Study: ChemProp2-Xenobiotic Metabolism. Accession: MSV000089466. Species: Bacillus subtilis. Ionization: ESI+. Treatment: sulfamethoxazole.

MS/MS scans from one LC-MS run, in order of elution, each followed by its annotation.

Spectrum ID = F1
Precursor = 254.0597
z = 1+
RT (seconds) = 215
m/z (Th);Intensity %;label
254.0595;21;C10H12N3O3S+ precursor
208.1161;7;
188.0822;10;C10H10N3O+
160.0872;12;C9H10N3+
156.0115;100;C6H6NO2S+
147.0793;13;C8H9N3+•
146.0718;4;C8H8N3+
139.0503;4;C6H7N2O2+
108.0448;56;C6H6NO+
99.0557;20;C4H7N2O+
93.0578;17;C6H7N+•
92.0500;20;C6H6N+
69.0705;5;C5H9+
68.0501;8;C4H6N+
END
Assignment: Ion C10H12N3O3S+, likely [M+H]+ of C10H11N3O3S; structure open.

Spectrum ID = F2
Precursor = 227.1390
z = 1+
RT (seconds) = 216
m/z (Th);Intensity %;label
227.1391;27;C11H19N2O3+ precursor
209.1652;3;
199.1804;4;
182.1533;6;
181.1337;9;C10H17N2O+
154.1588;6;
125.0710;4;
114.0915;11;C6H12NO+
114.0553;10;C5H8NO2+
100.1125;17;C6H14N+
98.0604;3;
86.0970;100;C5H12N+
86.0605;13;C4H8NO+
72.0449;4;
70.0656;6;C4H8N+
69.0705;3;
END
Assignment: Ion C11H19N2O3+, likely [M+H]+ of C11H18N2O3; structure open. Class: Carboxylic acids and derivatives.
Structure candidates for C11H18N2O3 [M+H]+, most likely first: 0.15 cyclo(L-Leu-L-4-Hyp), CC(C)CC1NC(=O)C2CC(O)CN2C1=O; 0.11 CC(C)CC1NC(=O)C2C(O)CCN2C1=O; 0.06 CCC(C)C1NC(=O)C2CC(O)CN2C1=O; 0.04 CCC(C)C1NC(=O)C2C(O)CCN2C1=O; 0.03 CC(C)CC1N=C(O)C2CCC(O)N2C1=O; 0.61 something else

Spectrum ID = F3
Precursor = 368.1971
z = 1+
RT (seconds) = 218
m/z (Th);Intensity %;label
368.1971;42;C21H26N3O3+ precursor
322.1921;84;C20H24N3O+
322.1544;11;
265.1206;26;C16H15N3O+•
251.1386;100;C13H19N2O3+
251.1111;9;
237.1017;14;
223.1431;21;
209.1072;73;C14H13N2+
205.1332;21;C12H17N2O+
195.0764;16;C9H11N2O3+
181.0767;37;C12H9N2+
180.0671;7;
139.0870;7;C7H11N2O+
138.0545;8;C7H8NO2+
130.0649;17;C9H8N+
86.0967;16;C5H12N+
74.0968;15;C4H12N+
70.0656;6;C4H8N+
64.9432;6;
END
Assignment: Ion formula C21H26N3O3+; adduct and structure open. Class: Carboxylic acids and derivatives.
